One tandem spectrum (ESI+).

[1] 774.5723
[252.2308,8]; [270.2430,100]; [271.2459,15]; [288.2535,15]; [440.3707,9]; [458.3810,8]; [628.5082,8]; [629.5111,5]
C42H80NO11+; most likely C42H79NO11 as [M+H]+. No structure assigned. Likely class: Fatty Acyls. RT 1063 s.
Annotated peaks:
- 629.5111 C40H69O5+
- 458.3810 C26H52NO5+
- 440.3707 C26H50NO4+
- 288.2535 C16H34NO3+
- 270.2430 C16H32NO2+
- 252.2308 C16H30NO+
Chance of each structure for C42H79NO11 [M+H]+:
- 0.53 Rhizoleucinoside, CCCCCCCC(CC(=O)NC(CO)CC(C)C)OC(=O)CC(CCCCCCC)OC(=O)CC(CCCCCCC)OC1OC(C)C(O)C(O)C1O
- 0.47 other

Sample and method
Mass spectrometer: maXis 4G
Run type: blank
Data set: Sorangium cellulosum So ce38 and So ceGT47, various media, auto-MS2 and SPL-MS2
Tags: myxobacteria, Sorangium cellulosum, SPL-MS2
Repository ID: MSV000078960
